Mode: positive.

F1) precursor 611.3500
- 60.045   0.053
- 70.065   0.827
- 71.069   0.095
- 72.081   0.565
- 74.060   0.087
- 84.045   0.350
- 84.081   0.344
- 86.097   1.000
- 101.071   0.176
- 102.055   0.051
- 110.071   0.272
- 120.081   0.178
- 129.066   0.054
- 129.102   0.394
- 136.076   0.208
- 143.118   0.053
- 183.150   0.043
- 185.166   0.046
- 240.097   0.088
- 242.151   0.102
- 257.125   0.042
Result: Ion formula C27H47N8O8+; adduct and structure open. This ion alone may not settle the call. (p = 0.90). RT = 2.9 min.
Annotated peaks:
  242.151 C11H20N3O3+
  240.097 C10H14N3O4+
  185.166 C10H21N2O+
  183.150 C10H19N2O+
  143.118 C7H15N2O+
  136.076 C8H10NO+
  129.102 C6H13N2O+
  129.066 C5H9N2O2+
  120.081 C8H10N+
  110.071 C5H8N3+
  102.055 C4H8NO2+
  101.071 C4H9N2O+
  86.097 C5H12N+
  84.081 C5H10N+
  84.045 C4H6NO+
  74.060 C3H8NO+
  72.081 C4H10N+
  70.065 C4H8N+
  60.045 C2H6NO+

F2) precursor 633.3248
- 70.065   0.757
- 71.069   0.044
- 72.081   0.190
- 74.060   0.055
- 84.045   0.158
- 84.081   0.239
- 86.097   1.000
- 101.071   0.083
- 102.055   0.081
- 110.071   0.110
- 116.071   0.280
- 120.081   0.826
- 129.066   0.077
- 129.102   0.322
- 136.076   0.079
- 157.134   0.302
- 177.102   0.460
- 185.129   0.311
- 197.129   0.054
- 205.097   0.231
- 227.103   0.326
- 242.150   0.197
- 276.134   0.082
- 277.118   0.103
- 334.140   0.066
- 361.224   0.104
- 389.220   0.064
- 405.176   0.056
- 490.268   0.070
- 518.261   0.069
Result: C30H45N6O9+; most likely C30H44N6O9 as [M+H]+. No structure assigned. Likely class: Polypeptides. (p = 0.96). RT = 2.9 min.
Annotated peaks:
  518.261 C25H36N5O7+ loss of C5H9NO2
  405.176 C19H25N4O6+
  389.220 C20H29N4O4+
  361.224 C19H29N4O3+
  334.140 C16H20N3O5+
  277.118 C14H17N2O4+
  276.134 C14H18N3O3+
  242.150 C11H20N3O3+
  227.103 C10H15N2O4+
  205.097 C11H13N2O2+
  197.129 C10H17N2O2+
  185.129 C9H17N2O2+
  177.102 C10H13N2O+
  157.134 C8H17N2O+
  136.076 C8H10NO+
  129.102 C6H13N2O+
  129.066 C5H9N2O2+
  120.081 C8H10N+
  116.071 C5H10NO2+
  110.071 C5H8N3+
  102.055 C4H8NO2+
  101.071 C4H9N2O+
  86.097 C5H12N+
  84.081 C5H10N+
  84.045 C4H6NO+
  74.060 C3H8NO+
  72.081 C4H10N+
  70.065 C4H8N+
Chance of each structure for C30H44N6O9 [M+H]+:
  CC(C)CC(N)C(=O)NC(C)C(=O)NCC(=O)NC(Cc1ccccc1)C(=O)NC(CCC(=O)O)C(=O)N1CCCC1C(=O)O (in silico) (11%)
  something else (89%)

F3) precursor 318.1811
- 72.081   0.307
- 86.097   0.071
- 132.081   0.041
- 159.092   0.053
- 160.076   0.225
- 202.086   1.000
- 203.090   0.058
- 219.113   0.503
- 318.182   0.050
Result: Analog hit: Val-trp | CC(C)C(N)C(=O)NC(Cc1c[nH]c2ccccc12)C(=O)O | [M+H]+ | delta +14.0157 | +CH2. Formula C17H23N3O3, [M+H]+. Probably one more CH2 (methylated form or homolog); the site is not known. RT = 3.0 min.
Annotated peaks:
  318.182 C17H24N3O3+ (precursor)
  219.113 C12H15N2O2+ loss of C5H9NO
  202.086 C12H12NO2+ loss of C5H12N2O
  160.076 C10H10NO+ loss of C7H14N2O2
  159.092 C10H11N2+ loss of C7H13NO3
  132.081 C9H10N+ loss of C8H14N2O3
  86.097 C5H12N+
  72.081 C4H10N+

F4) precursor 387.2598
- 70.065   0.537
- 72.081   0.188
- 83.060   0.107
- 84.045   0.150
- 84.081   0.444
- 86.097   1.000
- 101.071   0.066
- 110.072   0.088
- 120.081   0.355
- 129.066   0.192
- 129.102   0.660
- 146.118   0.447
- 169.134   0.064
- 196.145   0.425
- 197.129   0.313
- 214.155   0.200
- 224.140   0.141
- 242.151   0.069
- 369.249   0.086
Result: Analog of glutaminylleucyllysine (CC(C)CC(NC(=O)C(N)CCC(N)=O)C(=O)NC(CCCCN)C(=O)O); mass difference -0.9952, +CH -N. So [M+H]+ of C18H34N4O5. The scaffold is a hypothesis. RT = 3.0 min.
Annotated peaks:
  369.249 C18H33N4O4+ loss of H2O
  242.151 C11H20N3O3+ loss of C7H15NO2
  224.140 C11H18N3O2+ loss of C7H17NO3
  214.155 C10H20N3O2+ loss of C8H15NO3
  197.129 C10H17N2O2+ loss of C8H18N2O3
  196.145 C10H18N3O+ loss of C8H17NO4
  169.134 C9H17N2O+
  146.118 C7H16NO2+
  129.102 C6H13N2O+
  129.066 C5H9N2O2+
  110.072 C5H8N3+
  101.071 C4H9N2O+
  86.097 C5H12N+
  84.081 C5H10N+
  84.045 C4H6NO+
  83.060 C4H7N2+
  72.081 C4H10N+
  70.065 C4H8N+

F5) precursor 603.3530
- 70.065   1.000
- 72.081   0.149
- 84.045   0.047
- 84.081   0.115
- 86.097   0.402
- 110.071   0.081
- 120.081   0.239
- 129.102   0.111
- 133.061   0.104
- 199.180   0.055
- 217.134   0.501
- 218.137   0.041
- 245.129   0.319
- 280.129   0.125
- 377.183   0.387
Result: C30H47N6O7+; most likely C30H46N6O7 as [M+H]+. No structure assigned. Likely class: Polypeptides. (p = 0.92). RT = 3.1 min.
Annotated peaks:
  377.183 C18H25N4O5+
  280.129 C13H18N3O4+
  245.129 C14H17N2O2+
  217.134 C13H17N2O+
  133.061 C4H9N2O3+
  129.102 C6H13N2O+
  120.081 C8H10N+
  110.071 C5H8N3+
  86.097 C5H12N+
  84.081 C5H10N+
  84.045 C4H6NO+
  72.081 C4H10N+
  70.065 C4H8N+

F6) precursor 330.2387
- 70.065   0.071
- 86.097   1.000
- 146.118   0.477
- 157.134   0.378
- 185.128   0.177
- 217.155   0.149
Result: C16H32N3O4+; most likely C16H31N3O4 as [M+H]+. No structure assigned. Likely class: Polypeptides. (p = 0.99). RT = 3.1 min.
Annotated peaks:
  217.155 C10H21N2O3+ loss of C6H11NO
  185.128 C9H17N2O2+ loss of C7H15NO2
  157.134 C8H17N2O+ loss of C8H15NO3
  146.118 C7H16NO2+ loss of C9H16N2O2
  86.097 C5H12N+
  70.065 C4H8N+

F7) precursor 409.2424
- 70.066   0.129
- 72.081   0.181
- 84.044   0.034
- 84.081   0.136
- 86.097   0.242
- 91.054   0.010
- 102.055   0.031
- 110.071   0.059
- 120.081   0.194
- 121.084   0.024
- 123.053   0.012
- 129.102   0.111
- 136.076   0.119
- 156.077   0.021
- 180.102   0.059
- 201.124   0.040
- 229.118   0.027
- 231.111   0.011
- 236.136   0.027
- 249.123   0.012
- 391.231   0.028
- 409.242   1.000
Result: C18H34N4NaO5+; most likely C18H34N4O5 as [M+Na]+. No structure assigned. This ion alone may not settle the call. (p = 0.92). RT = 3.0 min.
Annotated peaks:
  409.242 C18H34N4NaO5+ (precursor)
  391.231 C18H32N4NaO4+ loss of H2O
  236.136 C10H19N3NaO2+ loss of C8H15NO3
  231.111 C11H16N2NaO2+ loss of C7H18N2O3
  229.118 C10H17N2O4+ loss of C8H17N2NaO
  201.124 C9H17N2O3+
  180.102 C10H14NO2+
  156.077 C6H10N3O2+
  136.076 C8H10NO+
  129.102 C6H13N2O+
  123.053 C4H8N2NaO+
  120.081 C8H10N+
  110.071 C5H8N3+
  102.055 C4H8NO2+
  91.054 C7H7+
  86.097 C5H12N+
  84.081 C5H10N+
  84.044 C4H6NO+
  72.081 C4H10N+
  70.066 C4H8N+

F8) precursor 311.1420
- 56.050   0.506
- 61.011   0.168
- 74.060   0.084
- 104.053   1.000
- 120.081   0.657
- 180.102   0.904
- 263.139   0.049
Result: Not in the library, but it fragments like H-Met-Phe-OH (CSCCC(N)C(=O)NC(Cc1ccccc1)C(=O)O) offset by +14.0157 = +CH2. Ion C15H23N2O3S+, neutral C15H22N2O3S. Likely change: one more CH2 (methylated form or homolog). The formula is firmer than the structure. RT = 3.0 min.
Annotated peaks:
  263.139 C14H19N2O3+ loss of CH4S
  180.102 C10H14NO2+ loss of C5H9NOS
  120.081 C8H10N+ loss of C7H13NO3S
  104.053 C4H10NS+
  74.060 C3H8NO+
  61.011 C2H5S+
  56.050 C3H6N+

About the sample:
Sample origin: Mus musculus
Acquired on: Q Exactive
Preparation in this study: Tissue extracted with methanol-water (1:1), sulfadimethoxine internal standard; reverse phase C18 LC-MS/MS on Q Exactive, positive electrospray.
Sample metadata: method: reverse phase C18, positive ESI, Q Exactive; extract: methanol-water (1:1); material: stomach
Project: ABX 3D Mouse Plates 1-16
Keywords: 3DMouse
Accession: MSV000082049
